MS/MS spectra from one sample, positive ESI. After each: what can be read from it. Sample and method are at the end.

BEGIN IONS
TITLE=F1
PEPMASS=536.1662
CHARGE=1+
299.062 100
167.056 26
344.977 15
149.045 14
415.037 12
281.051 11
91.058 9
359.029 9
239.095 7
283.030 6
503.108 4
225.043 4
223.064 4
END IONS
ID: Not annotated. RT 418 s.

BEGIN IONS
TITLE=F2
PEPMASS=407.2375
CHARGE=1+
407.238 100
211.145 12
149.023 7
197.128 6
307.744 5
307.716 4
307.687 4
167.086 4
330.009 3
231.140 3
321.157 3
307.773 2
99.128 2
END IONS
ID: No confident match or formula. RT 420 s.

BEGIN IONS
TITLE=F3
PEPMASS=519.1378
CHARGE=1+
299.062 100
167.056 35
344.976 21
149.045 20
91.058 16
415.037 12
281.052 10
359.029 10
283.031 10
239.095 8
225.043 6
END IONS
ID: No annotation. RT 420 s.

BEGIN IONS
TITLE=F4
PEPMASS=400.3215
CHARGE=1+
136.076 100 C8H10NO+
400.321 46 C26H42NO2+ (precursor)
107.050 29 C7H7O+
294.280 18 C19H36NO+
133.065 12 C9H9O+
383.295 11 C26H39O2+
119.049 6 C8H7O+
91.055 6 C7H7+
147.081 4 C10H11O+
95.086 4
END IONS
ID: Composition C26H42NO2+; not identified further. Confidence 0.98. RT 427 s.

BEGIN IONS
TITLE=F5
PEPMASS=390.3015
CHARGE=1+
152.071 100 C8H10NO2+
256.264 51 C16H34NO+
134.060 38 C8H8NO+
107.050 36 C7H7O+
135.044 31 C8H7O2+
390.301 9 C24H40NO3+ (precursor)
END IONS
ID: Composition C24H40NO3+; not identified further. Confidence 1.00. RT 429 s.
Candidates, with the chance of each: CCCCCCCCCCCCCCCC(=O)NCC(O)c1ccc(O)c(O)c1 as [M+H-H2O]+ (in silico), p=0.20; N-(1-hydroxy-2-oxo-2-phenylethyl)hexadecanamide, CCCCCCCCCCCCCCCC(=O)NC(O)C(=O)c1ccccc1 as [M+H]+, p=0.03; something else, p=0.77

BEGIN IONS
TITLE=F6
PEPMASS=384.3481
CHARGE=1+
338.342 100 C22H44NO+
321.316 30 C22H41O+
83.086 22 C6H11+
97.102 22 C7H13+
303.305 21 C22H39+
95.086 18 C7H11+
81.071 17 C6H9+
135.117 15 C10H15+
109.102 13 C8H13+
111.117 12 C8H15+
121.101 11 C9H13+
149.133 10 C11H17+
123.117 9 C9H15+
111.081 7 C7H11O+
114.092 7 C6H12NO+
85.102 7 C6H13+
163.149 6 C12H19+
93.071 6 C7H9+
END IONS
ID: Likely formula C23H45NO3 ([M+H]+, ion C23H46NO3+). Confidence 0.98. RT 436 s.
Candidates for C23H45NO3 [M+H]+, with the chance of each: 23-amino-23-oxotricosanoic acid, NC(=O)CCCCCCCCCCCCCCCCCCCCCC(=O)O, p=0.14; something else, p=0.86

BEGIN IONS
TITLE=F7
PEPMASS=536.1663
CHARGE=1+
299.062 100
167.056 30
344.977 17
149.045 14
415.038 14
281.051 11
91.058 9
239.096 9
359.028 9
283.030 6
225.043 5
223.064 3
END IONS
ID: Not annotated. RT 436 s.

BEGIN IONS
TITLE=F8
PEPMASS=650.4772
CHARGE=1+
509.457 100 C32H61O4+
95.086 24 C7H11+
109.101 12 C8H13+
81.071 11 C6H9+
85.102 11 C6H13+
123.117 9 C9H15+
97.102 9 C7H13+
307.724 7
240.233 7 C15H30NO+
83.086 6 C6H11+
307.694 5
307.752 4
137.133 4 C10H17+
606.465 3
76.932 3
504.556 3
117.884 3
END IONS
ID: PE 29:0, C34H68NO8P, [M+H]+; phosphatidylethanolamine by its class-specific fragments. Only the total of carbons and double bonds is known. RT 441 s.

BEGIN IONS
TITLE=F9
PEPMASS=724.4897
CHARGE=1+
164.008 100 C2H8NNaO4P+
120.966 95
583.470 52 C36H64NaO4+
724.483 35 C38H72NNaO8P+ (precursor)
681.448 28 C36H67NaO8P+
561.490 26 C36H65O4+
95.086 8 C7H11+
109.102 7 C8H13+
121.102 7 C9H13+
135.117 6 C10H15+
81.071 6 C6H9+
307.767 6
76.943 5
307.797 5
307.738 4
145.999 4
93.071 4
111.117 4
END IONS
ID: Likely formula C38H72NO8P ([M+Na]+, ion C38H72NNaO8P+). Class: Glycerophospholipids. Confidence 0.98. RT 466 s.

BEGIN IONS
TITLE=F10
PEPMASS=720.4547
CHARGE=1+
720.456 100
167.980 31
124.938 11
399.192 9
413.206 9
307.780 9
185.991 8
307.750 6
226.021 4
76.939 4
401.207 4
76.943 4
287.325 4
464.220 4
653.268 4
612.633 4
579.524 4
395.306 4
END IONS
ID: Unknown. RT 471 s.

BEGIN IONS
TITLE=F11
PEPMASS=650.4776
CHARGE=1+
509.457 100 C32H61O4+
95.086 19 C7H11+
81.071 14 C6H9+
83.086 10 C6H11+
109.102 10 C8H13+
97.102 9 C7H13+
85.102 9 C6H13+
123.117 6 C9H15+
307.785 5
240.231 4
76.944 4
239.237 3
END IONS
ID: [M+H]+ of PE 29:0, C34H68NO8P (rule-based lipid annotation). RT 472 s.

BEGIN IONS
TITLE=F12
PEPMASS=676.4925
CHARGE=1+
535.473 100 C34H63O4+
95.086 16 C7H11+
81.071 14 C6H9+
83.086 11 C6H11+
109.102 10 C8H13+
121.102 8 C9H13+
97.102 6 C7H13+
123.117 6 C9H15+
135.117 6 C10H15+
85.102 5 C6H13+
93.071 4 C7H9+
111.117 3
END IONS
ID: [M+H]+ of PE 31:1, C36H70NO8P (rule-based lipid annotation). RT 473 s.

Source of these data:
Organism: Alteromonas
MS platform: Q Exactive
Medium: iron-supplemented medium
Extract: PPL SPE, acidified to pH 2
Genotype: wild type
Data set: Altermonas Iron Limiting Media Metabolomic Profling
